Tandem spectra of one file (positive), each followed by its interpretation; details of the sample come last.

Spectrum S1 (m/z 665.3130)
main peaks, > 10 %: 136.075 [C8H10NO+] 203.103 204.106 215.139 [C10H19N2O3+] 229.118 244.128 300.155 306.118 391.207 435.223
What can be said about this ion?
C30H45N6O11+; most likely C30H44N6O11 as [M+H]+. No structure assigned. Class: Polypeptides. (p = 0.98). Observed at 2.3 min.

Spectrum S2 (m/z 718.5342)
main peaks, > 10 %: 239.237 [C16H31O+] 265.253 [C18H33O+] 577.515 578.518 | other peaks, ≤ 10 %: 95.085 [C7H11+] 109.099 135.118 [C10H15+] 308.290 339.294 579.519
What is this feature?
Fragments are those of a phosphatidylethanolamine. Mass fits PE 34:1, C39H76NO8P, as [M+H]+. Sum composition; the individual chains are not resolved. Observed at 9.3 min.

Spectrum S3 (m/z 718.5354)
main peaks, > 10 %: 369.206 370.209 371.205 391.184 577.516 [C37H69O4+] 578.519 | other peaks, ≤ 10 %: 89.061 133.084 308.287 503.305
Identity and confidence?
phosphatidylethanolamine; PE 34:1; C39H76NO8P; [M+H]+. Only the total of carbons and double bonds is known. Observed at 7.9 min.

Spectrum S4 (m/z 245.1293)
main peaks, > 10 %: 91.056 [C7H7+] 98.061 [C5H8NO+] 103.056 [C8H7+] 120.082 [C8H10N+] 136.079 137.073 153.068 [C12H9+] 154.075 155.076 172.113 [C12H14N+]
What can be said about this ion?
The ion is C14H17N2O2+. Class: Carboxylic acids and derivatives. (p = 1.00). Observed at 3.2 min.

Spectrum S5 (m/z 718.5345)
main peaks, > 10 %: 239.234 418.326 577.515 578.518 | other peaks, ≤ 10 %: 109.100 [C8H13+] 265.251 [C18H33O+] 308.292 [C20H38NO+] 323.252 339.284 579.521
What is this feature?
Fragments are those of a phosphatidylethanolamine. Mass fits PE 34:1, C39H76NO8P, as [M+H]+. Observed at 8.6 min.

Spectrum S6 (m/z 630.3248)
main peaks, > 10 %: 147.077 [C5H11N2O3+] 244.130 245.132 630.325 [C30H44N7O8+ precursor] | other peaks, ≤ 10 %: 129.103 [C6H13N2O+] 227.104 240.135 [C11H18N3O3+] 369.192 387.202 391.197
What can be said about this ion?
C30H44N7O8+; most likely C30H43N7O8 as [M+H]+. No structure assigned. Class: Polypeptides. (p = 0.98). Observed at 2.6 min.
Candidates for C30H43N7O8 [M+H]+, with the chance of each: NCCCCC(NC(=O)C1CCC(=O)N1)C(=O)NC(Cc1ccccc1)C(=O)N1CCCC1C(=O)NC(CCC(N)=O)C(=O)O (in silico) 0.23; not listed 0.77

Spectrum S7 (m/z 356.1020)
main peaks, > 10 %: 282.102 [C19H12N3+] 310.097 [C20H12N3O+] 311.100 | other peaks, ≤ 10 %: 211.051 [C12H7N2O2+] 255.094 [C18H11N2+] 283.102 328.107 [C20H14N3O2+] 338.091 [C21H12N3O2+] 356.101 [C21H14N3O3+ precursor]
Best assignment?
C21H14N3O3+; most likely C21H13N3O3 as [M+H]+. No structure assigned. (p = 0.99). Observed at 5.9 min.
Candidates for C21H13N3O3 [M+H]+, with the chance of each: Pityriacitrin B, O=C(O)c1cc2c([nH]c3ccccc32)c(C(=O)c2c[nH]c3ccccc23)n1 0.43; O=C(O)c1cc2c([nH]c3ccccc32)c(=O)c(-c2c[nH]c3ccccc23)n1 0.10; not listed 0.47

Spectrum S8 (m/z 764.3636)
main peaks, > 10 %: 196.061 215.139 [C10H19N2O3+] 217.133 [C13H17N2O+] 244.166 [C11H22N3O3+] 259.075 277.085 488.287 700.366 701.369 764.364 [C35H54N7O10S+ precursor]
What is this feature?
C35H54N7O10S+; most likely C35H53N7O10S as [M+H]+. No structure assigned. (p = 0.95). Observed at 2.3 min.

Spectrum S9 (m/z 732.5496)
main peaks, > 10 %: 95.084 [C7H11+] 97.099 [C7H13+] 137.131 322.308 [C21H40NO+] 574.480 589.511 590.512 591.531 592.537 593.540
Best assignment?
[M+H]+ of PE 35:1, C40H78NO8P (rule-based lipid annotation). Only the total of carbons and double bonds is known. Observed at 9.0 min.

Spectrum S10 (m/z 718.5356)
main peaks, > 10 %: 135.118 [C10H15+] 519.259 577.517 [C37H69O4+] 578.519 579.526 | other peaks, ≤ 10 %: 111.116 [C8H15+] 239.236 [C16H31O+] 265.252 [C18H33O+] 309.293 575.506 [C37H67O4+]
Identity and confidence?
Fragments are those of a phosphatidylethanolamine. Mass fits PE 34:1, C39H76NO8P, as [M+H]+. Sum composition; the individual chains are not resolved. Observed at 8.2 min.

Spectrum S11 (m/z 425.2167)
main peaks, > 10 %: 167.060 [C11H7N2+] 185.071 [C11H9N2O+] 195.054 212.082 [C12H10N3O+] 213.066 [C12H9N2O2+] 262.133 [C17H16N3+] 266.127 [C16H16N3O+] 280.144 [C17H18N3O+] 281.146 | other peaks, ≤ 10 %: 308.137 [C18H18N3O2+]
What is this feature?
C23H29N4O4+; most likely C23H28N4O4 as [M+H]+. No structure assigned. Class: Carboxylic acids and derivatives. (p = 0.97). Observed at 6.1 min.
Candidates for C23H28N4O4 [M+H]+, with the chance of each: CC(C)CC(NC(=O)c1cc2c(cn1)[nH]c1ccccc12)C(=O)NC(C(=O)O)C(C)C 0.22; CCC(C)C(NC(=O)c1cc2c(cn1)[nH]c1ccccc12)C(=O)NC(C(=O)O)C(C)C 0.19; not listed 0.59

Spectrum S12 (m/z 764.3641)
main peaks, > 10 %: 196.061 215.139 [C10H19N2O3+] 217.134 [C13H17N2O+] 244.166 [C11H22N3O3+] 259.074 277.085 488.286 700.366 701.367 764.364 [C35H54N7O10S+ precursor]
Which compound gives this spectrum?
C35H54N7O10S+; most likely C35H53N7O10S as [M+H]+. No structure assigned. (p = 0.95). Observed at 2.4 min.

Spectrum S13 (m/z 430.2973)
main peaks, > 10 %: 95.085 [C7H11+] 149.027 [C5H9O3S+] 166.054 [C5H12NO3S+] 320.292 [C21H38NO+] 324.322 366.298 [C22H40NO3+] 367.304 | other peaks, ≤ 10 %: 102.053 163.150 [C12H19+] 325.341
Which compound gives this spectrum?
The ion is C23H44NO4S+. (p = 0.93). Observed at 7.3 min.

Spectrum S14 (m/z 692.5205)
main peaks, > 10 %: 123.121 239.238 [C16H31O+] 549.486 550.491 551.500 [C35H67O4+] 552.506 553.528 | other peaks, ≤ 10 %: 97.102 [C7H13+] 109.098 551.357
Which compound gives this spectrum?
Lipid: PE 32:0 (C37H74NO8P, [M+H]+). Only the total of carbons and double bonds is known. Observed at 8.9 min.

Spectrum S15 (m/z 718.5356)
main peaks, > 10 %: 95.083 194.999 239.241 265.255 [C18H33O+] 308.290 339.280 577.517 [C37H69O4+] 578.523 [C33H73NO4P+] 579.523 | other peaks, ≤ 10 %: 347.122
Best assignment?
Fragments are those of a phosphatidylethanolamine. Mass fits PE 34:1, C39H76NO8P, as [M+H]+. Observed at 7.7 min.

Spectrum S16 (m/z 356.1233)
main peaks, > 10 %: 167.060 [C11H7N2+] 185.070 [C11H9N2O+] 195.054 [C12H7N2O+] 211.050 [C12H7N2O2+] 213.066 [C12H9N2O2+] 264.111 [C16H14N3O+] 292.106 [C17H14N3O2+] 293.111 310.116 [C17H16N3O3+] 338.108
Annotation?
C18H18N3O5+; most likely C18H17N3O5 as [M+H]+. No structure assigned. (p = 0.92). Observed at 5.0 min.
Candidates for C18H17N3O5 [M+H]+, with the chance of each: CC(C)C(NC(=O)c1nc(C(=O)O)cc2c1[nH]c1ccccc12)C(=O)O (in silico) 0.21; not listed 0.79

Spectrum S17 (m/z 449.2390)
main peaks, > 10 %: 143.118 [C7H15N2O+] 279.134 [C14H19N2O4+] 280.136 | other peaks, ≤ 10 %: 136.075 [C8H10NO+] 182.081 [C9H12NO3+]
Identity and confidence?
C22H33N4O6+; most likely C22H32N4O6 as [M+H]+. No structure assigned. Class: Polypeptides. (p = 0.99). Observed at 2.6 min.
Candidates for C22H32N4O6 [M+H]+, with the chance of each: CCC(C)C(NC(=O)CN)C(=O)N1CCCC1C(=O)NC(Cc1ccc(O)cc1)C(=O)O (in silico) 0.17; CC(N)C(=O)NC(C(=O)N1CCCC1C(=O)NC(Cc1ccc(O)cc1)C(=O)O)C(C)C (in silico) 0.03; CC(C)CC(NC(=O)CN)C(=O)N1CCCC1C(=O)NC(Cc1ccc(O)cc1)C(=O)O (in silico) 0.03; not listed 0.77

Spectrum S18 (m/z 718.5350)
main peaks, > 10 %: 239.237 [C16H31O+] 265.250 577.513 578.517 579.522 | other peaks, ≤ 10 %: 95.086 [C7H11+] 135.115 [C10H15+] 313.274 [C19H37O3+] 339.286 [C21H39O3+] 577.591
What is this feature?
[M+H]+ of PE 34:1, C39H76NO8P (rule-based lipid annotation). Only the total of carbons and double bonds is known. Observed at 9.3 min.

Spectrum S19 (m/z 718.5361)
main peaks, > 10 %: 95.083 265.254 [C18H33O+] 308.292 [C20H38NO+] 577.517 [C37H69O4+] 578.521 579.524 | other peaks, ≤ 10 %: 97.100 [C7H13+] 239.237 [C16H31O+] 266.252 351.251 [C21H35O4+]
Annotation?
Level 3: PE 34:1 | C39H76NO8P | [M+H]+. Observed at 8.5 min.

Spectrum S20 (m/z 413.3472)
main peaks, > 10 %: 112.087 [C5H10N3+] 116.071 [C5H10NO2+] 119.086 130.098 [C5H12N3O+] 133.065 158.093 [C6H12N3O2+] 175.119 [C6H15N4O2+] 354.298 [C21H40NO3+] 396.321 [C22H42N3O3+] 413.347 [C22H45N4O3+ precursor]
What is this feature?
Formula C22H44N4O3, ion [M+H]+. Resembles C16:0 N-Acyl Arginine (C(=O)(O)C(CCCN=C(N)N)NC(=O)CCCCCCCCCCCCCCC) but not peak for peak; possibly an isomer. Chain, branch and double-bond positions are not determined. Observed at 6.4 min.

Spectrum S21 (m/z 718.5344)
main peaks, > 10 %: 239.235 [C16H31O+] 265.254 [C18H33O+] 577.516 [C37H69O4+] 578.517 [C36H68NO4+] 579.525 | other peaks, ≤ 10 %: 97.101 [C7H13+] 109.101 [C8H13+] 308.297 [C20H38NO+] 340.289 577.598
Identity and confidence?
Level 3: PE 34:1 | C39H76NO8P | [M+H]+. Sum composition; the individual chains are not resolved. Observed at 8.7 min.

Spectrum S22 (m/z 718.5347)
main peaks, > 10 %: 109.099 [C8H13+] 133.086 177.111 313.271 [C19H37O3+] 503.307 577.519 [C37H69O4+] 578.522 579.529 | other peaks, ≤ 10 %: 240.243 504.292
Which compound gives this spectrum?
Fragments are those of a phosphatidylethanolamine. Mass fits PE 34:1, C39H76NO8P, as [M+H]+. Observed at 7.9 min.

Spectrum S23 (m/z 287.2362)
main peaks, > 10 %: 95.084 [C7H11+] 107.086 [C8H11+] 119.085 [C9H11+] 121.101 [C9H13+] 133.099 135.115 [C10H15+] 147.115 201.166 269.223 287.235 [C20H31O+ precursor]
Best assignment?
The ion is C20H31O+. (p = 1.00). Observed at 8.6 min.
Candidates for C20H30O [M+H]+, with the chance of each: Kaurenal, C=C1CC23CCC4C(C)(C=O)CCCC4(C)C2CCC1C3 0.07; C=C(C=CC1=C(C)CCCC1(C)C)CC=CC(C)=CCO 0.05; not listed 0.88

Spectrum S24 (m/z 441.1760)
main peaks, > 10 %: 167.060 [C11H7N2+] 185.071 [C11H9N2O+] 213.066 [C12H9N2O2+] 248.117 [C16H14N3+] 266.128 [C16H16N3O+] 267.132 | other peaks, ≤ 10 %: 195.055 [C12H7N2O+] 280.143 [C17H18N3O+] 294.123 [C17H16N3O2+] 296.102 [C16H14N3O3+]
Identity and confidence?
C22H25N4O6+; most likely C22H24N4O6 as [M+H]+. No structure assigned. Class: Carboxylic acids and derivatives. (p = 0.98). Observed at 5.0 min.
Candidates for C22H24N4O6 [M+H]+, with the chance of each: CC(C)C(NC(=O)c1cc2c(cn1)[nH]c1ccccc12)C(=O)NC(CCC(=O)O)C(=O)O (in silico) 0.22; not listed 0.78

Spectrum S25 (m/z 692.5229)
main peaks, > 10 %: 109.099 239.237 [C16H31O+] 240.239 259.752 282.273 313.266 351.249 549.492 [C35H65O4+] 551.499 552.501 [C34H66NO4+]
What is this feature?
[M+H]+ of PE 32:0, C37H74NO8P (rule-based lipid annotation). Observed at 8.4 min.

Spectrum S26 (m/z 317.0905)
main peaks, > 10 %: 243.091 [C17H11N2+] 253.079 271.086 [C18H11N2O+] 272.088 289.096 [C18H13N2O2+] 290.098 | other peaks, ≤ 10 %: 129.105 216.078 242.084 244.081
Annotation?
C19H13N2O3+; most likely C19H12N2O3 as [M+H]+. No structure assigned. (p = 0.91). Observed at 5.8 min.
Candidates for C19H12N2O3 [M+H]+, with the chance of each: 1-benzoyl-9H-pyrido[3,4-b]indole-3-carboxylic acid, O=C(O)c1cc2c([nH]c3ccccc32)c(C(=O)c2ccccc2)n1 0.16; not listed 0.84

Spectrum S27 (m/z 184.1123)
main peaks, > 10 %: 92.050 [C6H6N+] 93.056 106.065 [C7H8N+] 107.072 108.079 115.057 141.071 [C11H9+] 168.080 [C12H10N+] 169.088 184.112 [C13H14N+ precursor]
Which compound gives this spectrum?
C13H14N+; most likely C13H13N as [M+H]+. No structure assigned. (p = 0.95). Observed at 6.5 min.

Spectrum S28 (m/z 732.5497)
main peaks, > 10 %: 95.086 [C7H11+] 109.101 [C8H13+] 111.118 [C8H15+] 149.133 [C11H17+] 163.150 [C12H19+] 313.272 [C19H37O3+] 589.519 [C38H69O4+] 590.529 [C34H73NO4P+] 591.533 [C38H71O4+] 592.539
What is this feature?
phosphatidylethanolamine; PE 35:1; C40H78NO8P; [M+H]+. Observed at 9.0 min.

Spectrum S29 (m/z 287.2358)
main peaks, > 10 %: 109.101 [C8H13+] 117.072 135.081 [C9H11O+] 135.114 145.099 161.130 201.167 269.221 285.221 287.236 [C20H31O+ precursor]
Which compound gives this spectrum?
The ion is C20H31O+. (p = 0.98). Observed at 8.2 min.

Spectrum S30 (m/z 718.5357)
main peaks, > 10 %: 265.252 [C18H33O+] 577.516 [C37H69O4+] 578.521 | other peaks, ≤ 10 %: 149.131 [C11H17+] 151.150 [C11H19+] 239.235 [C16H31O+] 247.243 [C18H31+] 321.280 [C21H37O2+] 519.262 579.522
Which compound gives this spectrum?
Level 3: PE 34:1 | C39H76NO8P | [M+H]+. Observed at 8.2 min.

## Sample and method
Source given for the study: environmental samples
MS platform: maXis
Preparation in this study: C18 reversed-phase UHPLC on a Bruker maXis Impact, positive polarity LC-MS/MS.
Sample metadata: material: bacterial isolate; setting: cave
Project: Cave Bacteria Metabolic Profiling
Accession: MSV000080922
